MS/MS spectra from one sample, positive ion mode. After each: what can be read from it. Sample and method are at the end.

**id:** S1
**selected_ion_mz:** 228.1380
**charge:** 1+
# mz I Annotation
55.0545 13 C4H7+
71.0492 1 C4H7O+
83.0491 2 C5H7O+
83.0855 13 C6H11+
101.0596 9
111.0439 8
129.0546 7
147.0650 2
195.1213 1
195.1386 3
199.0990 3
200.1072 31 C13H14NO+
228.1382 100 C15H18NO+ precursor
Interpretation: Composition C15H18NO+; not identified further.

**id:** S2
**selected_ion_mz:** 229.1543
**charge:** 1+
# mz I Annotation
55.0545 17 C4H7+
58.0651 1 C3H8N+
60.0809 3 C3H10N+
69.1032 6
70.0651 12 C4H8N+
83.0488 3 C5H7O+
83.0854 17 C6H11+
101.0596 16 C5H9O2+
111.0440 12 C6H7O2+
114.0548 1
124.0757 2 C7H10NO+
129.0545 10 C6H9O3+
142.0860 19 C7H12NO2+
170.0813 1
194.1174 28 C11H16NO2+
195.0873 1
195.9979 2
211.1318 1
229.1541 100 C11H21N2O3+ precursor
Interpretation: Tentative composition C11H21N2O3+.

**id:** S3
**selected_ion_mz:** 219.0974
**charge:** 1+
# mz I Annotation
56.9652 8
84.0446 96 C4H6NO+
90.0552 100 C3H8NO2+
100.9912 12
128.0711 4 C6H10NO2+
130.0502 38 C5H8NO3+
146.9970 6
156.0659 40 C7H10NO3+
165.0081 11
183.0182 4
191.0234 3
195.0869 4
202.0713 24 C8H12NO5+
203.1433 6
219.0978 23 C8H15N2O5+ precursor
Interpretation: Formula C8H14N2O5, ion [M+H]+. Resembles Gamma-Glutamylalanine (CC(NC(=O)CCC(N)C(=O)O)C(=O)O) but not peak for peak; possibly an isomer. Compound class: Carboxylic acids and derivatives.

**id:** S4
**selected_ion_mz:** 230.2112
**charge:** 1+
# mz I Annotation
55.0547 65 C4H7+
67.9724 6
69.0690 100 C5H9+
83.0856 75 C6H11+
84.0889 15
101.0598 33 C5H9O2+
111.0440 17
112.0474 21
129.0550 34
156.1831 7
194.1172 20
195.1381 32
196.0916 7
205.9009 6
Interpretation: Composition C13H28NO2+; not identified further.

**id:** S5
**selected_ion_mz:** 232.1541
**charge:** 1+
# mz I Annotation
60.0812 8 C3H10N+
85.0286 100 C4H5O2+
173.0814 14 C8H13O4+
232.1548 36 C11H22NO4+ precursor
Interpretation: acylcarnitine; CAR 4:0; C11H21NO4; [M+H]+.

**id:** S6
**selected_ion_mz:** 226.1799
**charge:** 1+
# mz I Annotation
55.0544 14 C4H7+
57.0701 13 C4H9+
67.0542 18 C5H7+
69.0699 25 C5H9+
79.0540 10 C6H7+
81.0697 42 C6H9+
83.0853 44 C6H11+
93.0697 16 C7H9+
95.0853 35 C7H11+
97.0646 11 C6H9O+
97.1009 25 C7H13+
100.0754 8 C5H10NO+
107.0853 22 C8H11+
111.0800 10 C7H11O+
121.1008 21 C9H13+
124.1118 9 C8H14N+
163.1477 35 C12H19+
173.1321 10
180.1743 59 C12H22N+
181.1583 12 C12H21O+
198.1854 11
226.1796 100 C13H24NO2+ precursor
Interpretation: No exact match. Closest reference: FA 13:1;O2 ([M+H-H2O]+ 227.1642), shifted by -0.9840 (+HN -O). 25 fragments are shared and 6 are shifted. That gives C13H24NO2+. Suggests O replaced by NH (such as acid to amide). Treat the relationship as a lead only.

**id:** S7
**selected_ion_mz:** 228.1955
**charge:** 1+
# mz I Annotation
55.0546 45 C4H7+
57.0701 6 C4H9+
67.0544 36 C5H7+
69.0698 20 C5H9+
81.0701 44 C6H9+
83.0856 68 C6H11+
93.0697 7 C7H9+
95.0856 100 C7H11+
97.1012 30 C7H13+
101.0598 21 C5H9O2+
109.1013 47 C8H13+
111.0441 22 C6H7O2+
111.0800 5 C7H11O+
119.0853 6 C9H11+
123.1169 9 C9H15+
129.0546 14
133.1010 11 C10H13+
175.1482 33 C13H19+
193.1589 22 C13H21O+
194.1172 7
195.1373 25
228.1958 6 C13H26NO2+ precursor
Interpretation: Composition C13H26NO2+; not identified further.

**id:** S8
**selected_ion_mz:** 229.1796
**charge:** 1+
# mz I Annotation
55.0545 73 C4H7+
69.9588 11
83.0491 9 C5H7O+
83.0853 100 C6H11+
95.0857 6 C7H11+
101.0597 59 C5H9O2+
111.0440 60 C6H7O2+
129.0543 55 C6H9O3+
147.0645 14
195.1032 4
195.1377 8 C12H19O2+
195.1741 15
Interpretation: C13H25O3+; most likely C13H24O3 as [M+H]+. No structure assigned.
Ranked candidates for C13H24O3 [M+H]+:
- 0.35 menthyl lactate, CC1CCC(C(C)C)C(OC(=O)C(C)O)C1
- 0.17 8-hydroxyoctyl 2-methylbut-2-enoate, CC=C(C)C(=O)OCCCCCCCCO
- 0.04 1-hydroxyoctyl 3-methylbut-2-enoate, CCCCCCCC(O)OC(=O)C=C(C)C
- 0.44 not listed

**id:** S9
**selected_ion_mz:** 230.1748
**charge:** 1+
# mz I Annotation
53.0654 8
55.0545 73 C4H7+
83.0858 88 C6H11+
90.9477 9
101.0596 15 C5H9O2+
102.0633 15
111.0439 34 C6H7O2+
129.0545 9 C6H9O3+
130.0582 13
148.0679 9
194.1172 69
195.1380 100 C12H19O2+
195.1741 7
195.9133 11
195.9974 9
196.0913 23
Interpretation: Composition C12H24NO3+; not identified further.

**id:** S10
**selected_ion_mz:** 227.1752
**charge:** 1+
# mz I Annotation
55.0545 4 C4H7+
83.0856 6 C6H11+
100.1121 100 C6H14N+
196.1703 5
209.1650 22 C12H21N2O+
227.1755 48 C12H23N2O2+ precursor
Interpretation: Composition C12H23N2O2+; not identified further.

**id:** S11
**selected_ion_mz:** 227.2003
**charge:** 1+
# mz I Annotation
55.0545 22 C4H7+
57.0338 30 C3H5O+
57.0702 31 C4H9+
67.0544 56 C5H7+
69.0699 50 C5H9+
71.0491 43 C4H7O+
81.0700 73 C6H9+
83.0855 35 C6H11+
85.0648 39 C5H9O+
93.0699 36 C7H9+
95.0856 100 C7H11+
97.1010 23 C7H13+
99.0806 23 C6H11O+
107.0853 21 C8H11+
109.1013 69 C8H13+
121.1010 39 C9H13+
123.1168 20 C9H15+
135.1171 34
191.1795 27 C14H23+
194.1177 24
195.1380 17
227.2001 60 C14H27O2+ precursor
Interpretation: C14H27O2+; most likely C14H26O2 as [M+H]+. No structure assigned.
Ranked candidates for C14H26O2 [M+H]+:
- 0.06 oxacyclopentadecan-8-one, O=C1CCCCCCCOCCCCCC1
- 0.05 14-hydroxytetradec-9-en-2-one, CC(=O)CCCCCCC=CCCCCO
- 0.04 tetradeca-5,9-diene-1,14-diol, OCCCCC=CCCC=CCCCCO
- 0.85 not listed

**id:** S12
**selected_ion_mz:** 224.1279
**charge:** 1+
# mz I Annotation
58.0653 16 C3H8N+
60.0810 7 C3H10N+
62.9905 4
71.0491 4 C4H7O+
79.0542 24 C6H7+
91.0542 14 C7H7+
93.0698 62 C7H9+
99.0440 18 C5H7O2+
116.9660 6
121.0645 19 C8H9O+
155.9744 14
156.9971 14
165.0546 41 C9H9O3+
177.9544 4
194.1174 17 C11H16NO2+
195.0863 4
195.9962 17
196.1535 4
197.0288 4
199.0442 5
200.9716 8
224.1279 100 C12H18NO3+ precursor
Interpretation: Composition C12H18NO3+; not identified further.

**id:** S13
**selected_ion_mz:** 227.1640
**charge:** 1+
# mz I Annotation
55.0544 12 C4H7+
57.0701 25 C4H9+
67.0542 20 C5H7+
69.0700 20 C5H9+
79.0543 29 C6H7+
81.0697 33 C6H9+
83.0855 21 C6H11+
85.1012 70 C6H13+
93.0697 20 C7H9+
95.0854 44 C7H11+
97.0647 14 C6H9O+
100.1119 12
107.0852 26 C8H11+
109.1010 12 C8H13+
113.0960 100 C7H13O+
121.1011 14 C9H13+
135.1159 12 C10H15+
163.1483 36 C12H19+
181.1582 34 C12H21O+
194.1174 12
209.1533 54 C13H21O2+
227.1638 41 C13H23O3+ precursor
Interpretation: Composition C13H23O3+; not identified further.

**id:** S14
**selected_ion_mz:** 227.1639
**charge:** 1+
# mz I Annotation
55.0547 11 C4H7+
57.0702 100 C4H9+
67.0544 26 C5H7+
69.0701 11 C5H9+
79.0540 10 C6H7+
81.0699 23 C6H9+
83.0492 7 C5H7O+
83.0855 16 C6H11+
93.0699 14 C7H9+
95.0855 35 C7H11+
97.1010 9 C7H13+
107.0854 11 C8H11+
109.1012 27 C8H13+
121.1011 8 C9H13+
127.1117 55 C8H15O+
149.1325 4 C11H17+
163.1479 8 C12H19+
167.1431 34 C11H19O+
175.1478 8
194.1173 6
195.1378 5 C12H19O2+
227.1637 40 C13H23O3+ precursor
Interpretation: Composition C13H23O3+; not identified further.

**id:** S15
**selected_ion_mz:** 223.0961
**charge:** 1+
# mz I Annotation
71.0493 4
139.0398 5 C7H7O3+
149.0237 3
153.0547 3
163.0761 6 C10H11O2+
181.0863 100 C10H13O3+
Interpretation: Composition C12H15O4+; not identified further. Class: Fatty Acyls.
Ranked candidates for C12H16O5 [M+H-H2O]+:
- 0.30 CMPF, CCCc1oc(CCC(=O)O)c(C(=O)O)c1C
- 0.70 not listed

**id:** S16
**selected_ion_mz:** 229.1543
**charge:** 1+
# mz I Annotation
55.0545 15 C4H7+
58.0653 2 C3H8N+
60.0808 3 C3H10N+
70.0649 14 C4H8N+
83.0489 1 C5H7O+
83.0854 16 C6H11+
101.0596 11 C5H9O2+
111.0436 10 C6H7O2+
124.0749 2 C7H10NO+
129.0544 9 C6H9O3+
142.0860 20 C7H12NO2+
147.0649 2
194.1167 6 C11H16NO2+
195.0873 1
195.9956 3
196.1541 4
211.1332 1
229.1540 100 C11H21N2O3+ precursor
Interpretation: Composition C11H21N2O3+; not identified further.

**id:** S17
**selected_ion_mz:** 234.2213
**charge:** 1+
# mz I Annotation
57.0703 2 C4H9+
69.9111 5
81.0700 6 C6H9+
93.0701 2 C7H9+
95.0492 1
95.0857 8 C7H11+
97.0647 1
105.0701 2 C8H9+
107.0731 4 C7H9N+•
107.0856 2 C8H11+
109.1012 2 C8H13+
119.0853 4 C9H11+
123.0806 2
133.1009 4 C10H13+
179.1065 2
189.1636 4 C14H21+
194.1179 4
195.1026 2
195.1380 5
195.1751 2
207.1745 2
234.2218 100 C16H28N+ precursor
Interpretation: Composition C16H28N+; not identified further.
Ranked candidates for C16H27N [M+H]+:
- 0.08 C=NC1(C)CCC(C(C)C)=CC2C(C)CCC21
- 0.04 C=NC1C(C(C)C)CCC(C)C12C=C(C)CC2
- 0.04 C=NC1(C)CCC(C(C)=CC=CC(C)C)CC1
- 0.84 not listed

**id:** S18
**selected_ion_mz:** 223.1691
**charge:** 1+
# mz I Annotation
57.0702 49 C4H9+
67.0545 33 C5H7+
71.0494 84 C4H7O+
79.0543 42 C6H7+
81.0701 72 C6H9+
85.0649 58 C5H9O+
93.0700 46 C7H9+
95.0490 31 C6H7O+
95.0857 82 C7H11+
99.0443 100 C5H7O2+
107.0857 35 C8H11+
121.1012 33 C9H13+
123.0806 56 C8H11O+
135.1168 35 C10H15+
137.0963 36 C9H13O+
141.0912 29 C8H13O2+
149.0234 33
149.0967 35 C10H13O+
155.9748 32
163.1485 43 C12H19+
205.1579 47 C14H21O+
223.1688 98 C14H23O2+ precursor
Interpretation: Composition C14H23O2+; not identified further.

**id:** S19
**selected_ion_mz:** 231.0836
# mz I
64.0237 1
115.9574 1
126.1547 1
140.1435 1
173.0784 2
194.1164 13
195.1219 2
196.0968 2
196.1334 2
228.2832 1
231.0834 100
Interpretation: No confident match or formula.

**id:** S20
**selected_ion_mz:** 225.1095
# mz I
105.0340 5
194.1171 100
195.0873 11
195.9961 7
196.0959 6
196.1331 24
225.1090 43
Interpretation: Unassigned.

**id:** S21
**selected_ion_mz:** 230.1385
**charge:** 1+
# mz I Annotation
55.0545 100 C4H7+
69.0700 16 C5H9+
70.0557 15
70.0837 25
83.0492 7 C5H7O+
83.0856 91 C6H11+
84.0890 26
101.0596 60 C5H9O2+
102.0631 16
106.9920 5
111.0443 28 C6H7O2+
112.0474 9
129.0547 23 C6H9O3+
130.0578 6
130.0654 12 C9H8N+
131.0731 11 C9H9N+•
194.1173 31 C11H16NO2+
195.0629 79
195.1057 11
195.1382 14
195.9966 7
221.0606 8
Interpretation: Composition C11H20NO4+; not identified further.

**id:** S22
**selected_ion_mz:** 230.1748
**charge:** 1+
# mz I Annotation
55.0546 100 C4H7+
83.0857 65 C6H11+
84.0888 54
84.9595 9
101.0598 34 C5H9O2+
102.0629 33
111.0441 49 C6H7O2+
129.0551 19 C6H9O3+
130.0578 16
147.0657 12
194.1175 25
195.1378 16 C12H19O2+
Interpretation: Composition C12H24NO3+; not identified further.

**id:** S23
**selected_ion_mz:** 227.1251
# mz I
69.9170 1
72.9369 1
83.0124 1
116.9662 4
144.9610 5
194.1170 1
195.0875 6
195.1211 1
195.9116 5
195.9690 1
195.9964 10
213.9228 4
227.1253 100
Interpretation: No annotation.

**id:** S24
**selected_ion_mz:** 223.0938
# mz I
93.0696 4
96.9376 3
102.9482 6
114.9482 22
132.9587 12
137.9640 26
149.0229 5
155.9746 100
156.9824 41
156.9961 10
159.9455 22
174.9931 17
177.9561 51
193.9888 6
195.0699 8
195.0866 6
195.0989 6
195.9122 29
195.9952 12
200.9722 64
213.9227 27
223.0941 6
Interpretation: Unassigned.

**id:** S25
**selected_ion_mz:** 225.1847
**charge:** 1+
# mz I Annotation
55.0546 15 C4H7+
57.0702 62 C4H9+
67.0545 31 C5H7+
69.0701 28 C5H9+
71.0492 46 C4H7O+
71.0856 28 C5H11+
75.0230 20
81.0699 51 C6H9+
83.0856 22 C6H11+
85.0649 7 C5H9O+
85.1011 12 C6H13+
95.0856 68 C7H11+
97.1012 16 C7H13+
109.1013 37 C8H13+
123.1169 8 C9H15+
125.0198 11
127.1115 22 C8H15O+
183.1740 29 C12H23O+
194.1177 9
195.1378 20 C12H19O2+
195.1744 8 C13H23O+
197.1904 100 C13H25O+
Interpretation: Composition C14H25O2+; not identified further. Class: Fatty Acyls.
